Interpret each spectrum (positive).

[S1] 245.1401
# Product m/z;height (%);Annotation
67.0547;21;C5H7+ (C7H14O5 lost)
69.0703;21;C5H9+ (C7H12O5 lost)
79.0548;27;C6H7+ (C6H14O5 lost)
81.0704;22;C6H9+ (C6H12O5 lost)
91.0547;28;C7H7+ (C5H14O5 lost)
93.0704;38;C7H9+ (C5H12O5 lost)
95.0860;21;C7H11+ (C5H10O5 lost)
107.0860;16;C8H11+ (C4H10O5 lost)
119.0862;12;C9H11+ (C3H10O5 lost)
121.1019;77;C9H13+ (C3H8O5 lost)
123.0449;12;C7H7O2+ (C5H14O3 lost)
135.1176;23;C10H15+ (C2H6O5 lost)
139.1124;28;C9H15O+ (C3H6O4 lost)
145.1019;21;C11H13+ (CH8O5 lost)
163.1126;32;C11H15O+ (CH6O4 lost)
181.1228;17;C11H17O2+ (CH2O2 + H2O lost)
227.1289;24;C12H19O4+ (H2O lost)
245.1395;100;C12H21O5+ precursor
Assignment: Ion formula C12H21O5+; adduct and structure open. (p = 1.00). RT = 280 s

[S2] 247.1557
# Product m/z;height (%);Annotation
67.0547;13;C5H7+ (C7H16O5 lost)
69.0702;8;C5H9+ (C7H14O5 lost)
79.0547;8;C6H7+ (C6H16O5 lost)
81.0703;32;C6H9+ (C6H14O5 lost)
91.0547;17;C7H7+ (C5H16O5 lost)
93.0704;8;C7H9+ (C5H14O5 lost)
97.0653;8;C6H9O+ (C6H14O4 lost)
105.0704;19;C8H9+ (C4H14O5 lost)
107.0862;8;C8H11+ (C4H12O5 lost)
119.0862;18;C9H11+ (C3H12O5 lost)
121.1018;10;C9H13+ (C3H10O5 lost)
123.1174;15;C9H15+ (C3H8O5 lost)
147.1176;60;C11H15+ (CH8O5 lost)
157.1021;13;C12H13+ (H10O5 lost)
165.1282;23;C11H17O+ (CH6O4 lost)
175.1126;17;C12H15O+ (H8O4 lost)
193.1234;13;C12H17O2+ (3 H2O lost)
229.1445;100;C12H21O4+ (H2O lost)
Assignment: C12H23O5+; most likely C12H22O5 as [M+H]+. No structure assigned. (p = 0.99). RT = 278 s.
Candidates for C12H22O5 [M+H]+, with the chance of each: 3-hydroxydodecanedioic acid, O=C(O)CCCCCCCCC(O)CC(=O)O (0.43) | 6-hydroxydodecanedioic acid, O=C(O)CCCCCC(O)CCCCC(=O)O (0.08) | 5-hydroxydodecanedioic acid, O=C(O)CCCCCCC(O)CCCC(=O)O (0.05) | none of these (0.44)

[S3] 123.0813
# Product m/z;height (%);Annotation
53.9008;1;
55.0183;2;C3H3O+ (C5H8 lost)
63.9498;1;
65.0389;2;C5H5+ (C3H6O lost)
67.0546;23;C5H7+ (C3H4O lost)
81.0702;5;C6H9+ (C2H2O lost)
95.0497;14;C6H7O+ (C2H4 lost)
95.0861;5;C7H11+ (CO lost)
96.0450;1;
112.0392;1;
123.0811;100;C8H11O+ precursor
Assignment: Ion formula C8H11O+; adduct and structure open. Possibly formed in the source. (p = 1.00). RT = 275 s

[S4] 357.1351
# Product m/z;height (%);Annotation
55.0184;11;C3H3O+
72.0812;11;
91.0547;19;C7H7+
93.0701;11;C7H9+
95.0859;10;C7H11+
105.0705;11;C8H9+
137.0605;100;C8H9O2+
161.0606;10;C10H9O2+ (C10H12O4 lost)
175.0762;14;C11H11O2+ (C9H10O4 lost)
177.0551;13;C10H9O3+ (C10H12O3 lost)
203.0712;34;C12H11O3+ (C8H10O3 lost)
215.0708;9;C13H11O3+ (C7H10O3 lost)
277.0869;17;C18H13O3+ (C2H8O3 lost)
309.1146;15;C19H17O4+ (CH4O2 lost)
321.1717;11;
327.1254;16;C19H19O5+ (CH2O lost)
339.1267;10;
357.1346;23;C20H21O6+ precursor
Assignment: Ion formula C20H21O6+; adduct and structure open. (p = 1.00). RT = 277 s.
Candidates, with the chance of each: Balanophonin, COc1cc(C2Oc3c(OC)cc(C=CC=O)cc3C2CO)ccc1O as [M+H]+ (0.18) | Erythro-Guaiacylglycerol-beta-coniferyl aldehyde ether, COc1cc(C(O)C(CO)Oc2ccc(C=CC=O)cc2OC)ccc1O as [M+H-H2O]+ (0.10) | COc1cc(C2Oc3cc(C=CCO)cc(OC)c3OC2CO)ccc1O as [M+H-H2O]+ (0.03) | COc1cc(C(Oc2ccc(C=CC=O)cc2OC)C(O)CO)ccc1O as [M+H-H2O]+ (0.03) | none of these (0.66)

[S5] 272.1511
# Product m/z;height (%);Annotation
81.0702;11;C6H9+ (C7H13NO5 lost)
109.0654;11;C7H9O+ (C6H13NO4 lost)
111.0446;100;C6H7O2+ (C7H15NO3 lost)
121.1018;16;C9H13+ (C4H9NO5 lost)
123.1175;19;C9H15+ (C4H7NO5 lost)
139.1126;13;C9H15O+ (C4H7NO4 lost)
149.0980;6;
167.1074;51;C10H15O2+ (C3H7NO3 lost)
173.0970;6;C12H13O+ (CH9NO4 lost)
191.1079;6;C12H15O2+ (CH7NO3 lost)
197.0837;6;
198.0929;7;
209.1191;17;C12H17O3+ (CH5NO2 lost)
212.1082;15;
219.1027;6;C13H15O3+ (2 H2O + NH3 lost)
237.1133;8;C13H17O4+ (H2O + NH3 lost)
254.0902;14;
255.1237;43;C13H19O5+ (NH3 lost)
Assignment: C13H22NO5+; most likely C13H18O5 as [M+NH4]+. No structure assigned. (p = 0.95). RT = 274 s

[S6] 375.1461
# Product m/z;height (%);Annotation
81.0339;15;C5H5O+
91.0547;20;C7H7+
105.0340;7;C7H5O+
107.0497;23;C7H7O+
108.0529;9;
119.0499;29;C8H7O+
129.0705;7;C10H9+
137.0604;48;C8H9O2+
147.0449;7;C9H7O2+
151.0399;100;C8H7O3+
151.0761;18;C9H11O2+
157.0655;8;C11H9O+
175.0765;7;C11H11O2+
179.0712;13;C10H11O3+ (C10H12O4 lost)
189.0920;8;C12H13O2+ (C8H10O5 lost)
203.0714;14;C12H11O3+ (C8H12O4 lost)
205.0867;9;C12H13O3+ (C8H10O4 lost)
357.1330;6;
Assignment: Ion formula C20H23O7+; adduct and structure open. (p = 0.99). RT = 281 s

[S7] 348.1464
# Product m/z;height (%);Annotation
81.0702;3;
93.0703;2;
107.0496;8;C7H7O+
109.0655;2;
123.0451;2;
123.0809;2;
136.0624;12;
207.0815;3;
221.0970;12;C16H13O+ (C2H9NO5 lost)
225.0922;10;C15H13O2+ (C3H9NO4 lost)
242.1046;4;C11H16NO5+ (C7H6O lost)
249.0921;18;C17H13O2+ (CH9NO4 lost)
267.1028;33;C17H15O3+ (CH7NO3 lost)
277.0871;6;C18H13O3+ (H9NO3 lost)
285.1130;2;
295.0978;100;C18H15O4+ (2 H2O + NH3 lost)
313.1079;18;C18H17O5+ (H2O + NH3 lost)
Assignment: C18H22NO6+; most likely C18H18O6 as [M+NH4]+. No structure assigned. (p = 0.97). RT = 276 s.
Candidates for C18H18O6 [M+NH4]+, with the chance of each: O=C(O)CCc1ccc(O)c(-c2cc(CCC(=O)O)ccc2O)c1 (0.09) | 2,2-bis(3-hydroxyphenyl)hexanedioic acid, O=C(O)CCCC(C(=O)O)(c1cccc(O)c1)c1cccc(O)c1 (0.04) | O=C(O)CCc1cccc(O)c1-c1c(O)cccc1CCC(=O)O (in silico) (0.03) | none of these (0.84)

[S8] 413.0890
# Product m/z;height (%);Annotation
97.0289;28;C5H5O2+
107.0495;12;C7H7O+
113.0239;36;C5H5O3+
123.0449;4;C7H7O2+
125.0241;50;C6H5O3+
147.0452;7;C9H7O2+
153.0191;54;C7H5O4+
163.0395;13;C9H7O3+
165.0191;50;C8H5O4+
167.0344;5;C8H7O4+
177.0554;7;C10H9O3+
183.0301;10;C8H7O5+
271.0621;7;C15H11O5+ (C6H6O4 lost)
277.0356;100;C13H9O7+ (C8H8O2 lost)
289.0713;20;C15H13O6+ (C6H4O3 lost)
301.0732;7;C16H13O6+ (C5H4O3 lost)
395.0768;8;C21H15O8+ (H2O lost)
413.0874;68;C21H17O9+ precursor
Assignment: C21H17O9+; most likely C21H16O9 as [M+H]+. No structure assigned. Likely class: Flavonoids. (p = 0.96). RT = 284 s

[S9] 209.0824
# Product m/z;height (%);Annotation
78.0468;16;C6H6+•
91.0547;53;C7H7+ (C4H6O4 lost)
93.0340;39;C6H5O+ (C5H8O3 lost)
93.0706;29;C7H9+ (C4H4O4 lost)
95.0496;27;C6H7O+ (C5H6O3 lost)
97.0653;13;C6H9O+ (C5H4O3 lost)
103.0550;22;C8H7+ (C3H6O4 lost)
106.0419;94;C7H6O+•
109.0654;17;C7H9O+ (C4H4O3 lost)
121.0654;94;C8H9O+ (C3H4O3 lost)
125.0604;23;C7H9O2+ (C4H4O2 lost)
134.0367;13;C8H6O2+•
137.0607;20;C8H9O2+ (C3H4O2 lost)
149.0606;100;C9H9O2+ (C2H4O2 lost)
153.0919;34;C9H13O2+ (C2O2 lost)
177.0555;32;C10H9O3+ (CH4O lost)
181.0867;23;C10H13O3+ (CO lost)
209.0814;13;C11H13O4+ precursor
Assignment: Ion formula C11H13O4+; adduct and structure open. (p = 1.00). RT = 273 s

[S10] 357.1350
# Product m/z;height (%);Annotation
122.0369;5;
137.0605;100;C8H9O2+
143.0500;6;C10H7O+
151.0399;12;C8H7O3+
175.0765;2;
205.0867;2;
327.1242;12;C19H19O5+ (CH2O lost)
357.1342;28;C20H21O6+ precursor
Assignment: Ion formula C20H21O6+; adduct and structure open. (p = 1.00). RT = 281 s.
Candidates, with the chance of each: Pluviatilol, COc1cc(C2OCC3C(c4ccc5c(c4)OCO5)OCC23)ccc1O as [M+H]+ (0.30) | 6-hydroxypinoresinol, COc1cc(C2OCC3C2COC3(O)c2ccc(O)c(OC)c2)ccc1O as [M+H-H2O]+ (0.22) | 4alpha-hydroxypinoresinol, COc1cc(C2OC(O)C3C(c4ccc(O)c(OC)c4)OCC23)ccc1O as [M+H-H2O]+ (0.08) | COc1cc(C2OCC3(OC3c3ccc(O)c(OC)c3)C2CO)ccc1O as [M+H-H2O]+ (0.05) | none of these (0.35)

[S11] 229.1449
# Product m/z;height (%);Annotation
67.0547;16;C5H7+ (C7H14O4 lost)
69.0703;9;C5H9+ (C7H12O4 lost)
79.0546;10;C6H7+ (C6H14O4 lost)
81.0703;41;C6H9+ (C6H12O4 lost)
91.0547;18;C7H7+ (C5H14O4 lost)
93.0704;9;C7H9+ (C5H12O4 lost)
97.0652;10;C6H9O+ (C6H12O3 lost)
105.0704;24;C8H9+ (C4H12O4 lost)
109.0654;9;C7H9O+ (C5H12O3 lost)
119.0862;23;C9H11+ (C3H10O4 lost)
121.1018;13;C9H13+ (C3H8O4 lost)
123.1175;20;C9H15+ (C3H6O4 lost)
147.1176;71;C11H15+ (CH6O4 lost)
157.1020;14;C12H13+ (H8O4 lost)
165.1283;31;C11H17O+ (CH2O2 + H2O lost)
175.1127;18;C12H15O+ (3 H2O lost)
193.1234;8;C12H17O2+ (2 H2O lost)
229.1445;100;C12H21O4+ precursor
Assignment: Lipid FA 12:2;O2 (C12H20O4, [M+H]+), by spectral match. (fatty acid). RT = 282 s

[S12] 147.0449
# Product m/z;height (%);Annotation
64.9277;4;
65.0390;4;
91.0547;61;C7H7+ (C2O2 lost)
119.0498;100;C8H7O+ (CO lost)
119.0863;3;
123.9650;10;
147.0448;85;C9H7O2+ precursor
Assignment: Ion formula C9H7O2+; adduct and structure open. (p = 1.00). RT = 275 s

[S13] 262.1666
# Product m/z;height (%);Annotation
57.0340;16;C3H5O+
79.0545;11;C6H7+ (C6H17NO5 lost)
81.0703;12;C6H9+ (C6H15NO5 lost)
93.0703;13;C7H9+ (C5H15NO5 lost)
95.0860;9;C7H11+ (C5H13NO5 lost)
99.0809;30;C6H11O+ (C6H13NO4 lost)
106.0657;11;
113.0601;13;C6H9O2+ (C6H15NO3 lost)
121.1019;38;C9H13+ (C3H11NO5 lost)
127.0762;35;C7H11O2+ (C5H13NO3 lost)
135.1173;9;C10H15+ (C2H9NO5 lost)
139.1123;16;C9H15O+ (C3H9NO4 lost)
145.1017;8;C11H13+ (CH11NO5 lost)
163.1125;14;C11H15O+ (CH9NO4 lost)
185.1186;9;C10H17O3+ (C2H7NO2 lost)
209.1183;8;C12H17O3+ (2 H2O + NH3 lost)
227.1288;20;C12H19O4+ (H2O + NH3 lost)
245.1396;100;C12H21O5+ (NH3 lost)
Assignment: Ion formula C12H24NO5+; adduct and structure open. (p = 1.00). RT = 280 s

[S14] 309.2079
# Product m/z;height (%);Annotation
55.0548;5;C4H7+
67.0547;10;C5H7+
79.0545;9;C6H7+
81.0703;15;C6H9+
91.0547;11;C7H7+
93.0704;6;C7H9+
95.0495;12;C6H7O+
95.0861;8;C7H11+
107.0863;7;C8H11+
109.0654;5;C7H9O+
119.0499;20;C8H7O+ (C10H22O3 lost)
119.0862;6;C9H11+ (C9H18O4 lost)
123.0811;6;C8H11O+ (C10H18O3 lost)
147.0448;100;C9H7O2+ (C9H22O2 lost)
163.1124;5;C11H15O+ (C7H14O3 lost)
273.1860;8;C18H25O2+ (2 H2O lost)
291.1960;14;C18H27O3+ (H2O lost)
309.2089;6;C18H29O4+ precursor
Assignment: Ion formula C18H29O4+; adduct and structure open. Possibly formed in the source. (p = 0.91). RT = 283 s

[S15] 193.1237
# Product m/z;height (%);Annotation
67.0546;18;C5H7+ (C7H10O2 lost)
79.0546;28;C6H7+ (C6H10O2 lost)
81.0703;28;C6H9+ (C6H8O2 lost)
91.0547;48;C7H7+ (C5H10O2 lost)
95.0495;17;C6H7O+ (C6H10O lost)
97.0653;23;C6H9O+ (C6H8O lost)
105.0705;57;C8H9+ (C4H8O2 lost)
109.0649;31;C7H9O+ (C5H8O lost)
119.0863;48;C9H11+ (C3H6O2 lost)
129.0706;17;C10H9+ (C2H8O2 lost)
133.0654;23;C9H9O+ (C3H8O lost)
133.1019;43;C10H13+ (C2H4O2 lost)
147.1176;100;C11H15+ (CH2O2 lost)
149.0968;16;C10H13O+ (C2H4O lost)
157.1019;44;C12H13+ (2 H2O lost)
161.0607;19;
175.1125;66;C12H15O+ (H2O lost)
193.1231;66;C12H17O2+ precursor
Assignment: Ion formula C12H17O2+; adduct and structure open. (p = 1.00). RT = 282 s

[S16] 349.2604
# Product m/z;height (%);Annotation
55.0547;26;C4H7+
67.0547;47;C5H7+
69.0703;43;C5H9+
79.0545;35;C6H7+
81.0703;65;C6H9+
83.0859;25;C6H11+
85.0654;32;C5H9O+
91.0547;22;C7H7+
93.0704;58;C7H9+
95.0862;49;C7H11+
107.0864;32;C8H11+
109.1019;25;C8H13+
121.1020;51;C9H13+
135.1175;38;C10H15+
147.1176;24;C11H15+
277.2172;100;
295.2286;58;C18H31O3+ (3 H2O lost)
313.2396;31;C18H33O4+ (2 H2O lost)
Assignment: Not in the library, but it fragments like FA 18:1;O2 offset by +34.0055 = +H2O2. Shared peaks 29, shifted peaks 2. So [M+H]+ of C18H36O6. The scaffold is a hypothesis. RT = 283 s

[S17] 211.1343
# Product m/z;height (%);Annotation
55.0548;16;C4H7+ (C8H12O3 lost)
67.0547;36;C5H7+ (C7H12O3 lost)
69.0703;18;C5H9+ (C7H10O3 lost)
79.0546;23;C6H7+ (C6H12O3 lost)
81.0703;78;C6H9+ (C6H10O3 lost)
91.0547;45;C7H7+ (C5H12O3 lost)
93.0703;18;C7H9+ (C5H10O3 lost)
97.0653;21;C6H9O+ (C6H10O2 lost)
105.0705;48;C8H9+ (C4H10O3 lost)
107.0861;16;C8H11+ (C4H8O3 lost)
119.0862;47;C9H11+ (C3H8O3 lost)
121.1018;27;C9H13+ (C3H6O3 lost)
123.1175;33;C9H15+ (C3H4O3 lost)
147.1175;100;C11H15+ (CH2O2 + H2O lost)
157.1020;34;C12H13+ (3 H2O lost)
165.1283;28;C11H17O+ (CH2O2 lost)
175.1126;30;C12H15O+ (2 H2O lost)
193.1236;16;C12H17O2+ (H2O lost)
Assignment: Ion formula C12H19O3+; adduct and structure open. Possibly formed in the source. (p = 1.00). RT = 282 s

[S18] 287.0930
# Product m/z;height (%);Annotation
67.0182;6;C4H3O+
79.0547;5;
81.0704;4;
91.0546;7;C7H7+ (C9H8O5 lost)
93.0703;5;
95.0862;5;
107.0495;6;C7H7O+ (C9H8O4 lost)
111.0446;6;C6H7O2+ (C10H8O3 lost)
119.0497;20;C8H7O+ (C8H8O4 lost)
121.1015;4;
147.0448;39;C9H7O2+ (C7H8O3 lost)
149.0970;5;
156.0115;4;
167.0347;83;C8H7O4+ (C8H8O lost)
175.0870;9;
213.1128;5;
233.1180;5;
287.0925;100;C16H15O5+ precursor
Assignment: Tentative: Sakuranetin (C16H14O5, [M+H]+), COc1cc(O)c2c(c1)OC(c1ccc(O)cc1)CC2=O, or a close isomer. Belongs to Flavonoids. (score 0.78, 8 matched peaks). RT = 277 s

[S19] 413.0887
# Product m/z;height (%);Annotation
97.0290;56;C5H5O2+
107.0497;52;C7H7O+
113.0238;16;C5H5O3+
125.0240;100;C6H5O3+
139.0395;8;C7H7O3+
149.0240;10;C8H5O3+
153.0190;34;C7H5O4+
165.0192;24;C8H5O4+
183.0296;8;C8H7O5+
215.0715;15;C13H11O3+ (C8H6O6 lost)
242.0580;10;
243.0659;13;C14H11O4+ (C7H6O5 lost)
271.0612;38;C15H11O5+ (C6H6O4 lost)
275.0203;10;C13H7O7+ (C8H10O2 lost)
277.0352;25;C13H9O7+ (C8H8O2 lost)
289.0727;17;C15H13O6+ (C6H4O3 lost)
395.0781;21;C21H15O8+ (H2O lost)
413.0883;90;C21H17O9+ precursor
Assignment: C21H17O9+; most likely C21H16O9 as [M+H]+. No structure assigned. (p = 0.95). RT = 278 s

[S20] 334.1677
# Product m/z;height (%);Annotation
91.0546;4;C7H7+
97.0653;7;C6H9O+
99.0445;5;C5H7O2+
105.0707;8;C8H9+
107.0497;55;C7H7O+
109.0655;5;C7H9O+
123.0447;5;C7H7O2+
133.0655;60;C9H9O+
145.0655;25;C10H9O+ (C8H15NO4 lost)
159.0811;7;C11H11O+ (C7H13NO4 lost)
161.0603;12;C10H9O2+ (C8H15NO3 lost)
179.0710;6;C10H11O3+ (C8H13NO2 lost)
187.0764;22;C12H11O2+ (C6H13NO3 lost)
189.0920;5;C12H13O2+ (C6H11NO3 lost)
205.0873;12;C12H13O3+ (C6H11NO2 lost)
239.1078;5;C16H15O2+ (C2H9NO3 lost)
263.1071;16;C18H15O2+ (H9NO3 lost)
281.1186;100;C18H17O3+ (2 H2O + NH3 lost)
Assignment: C18H24NO5+; most likely C18H20O5 as [M+NH4]+. No structure assigned. (p = 0.97). RT = 272 s

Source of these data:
Organism: Mus musculus
Instrument: Q Exactive
Study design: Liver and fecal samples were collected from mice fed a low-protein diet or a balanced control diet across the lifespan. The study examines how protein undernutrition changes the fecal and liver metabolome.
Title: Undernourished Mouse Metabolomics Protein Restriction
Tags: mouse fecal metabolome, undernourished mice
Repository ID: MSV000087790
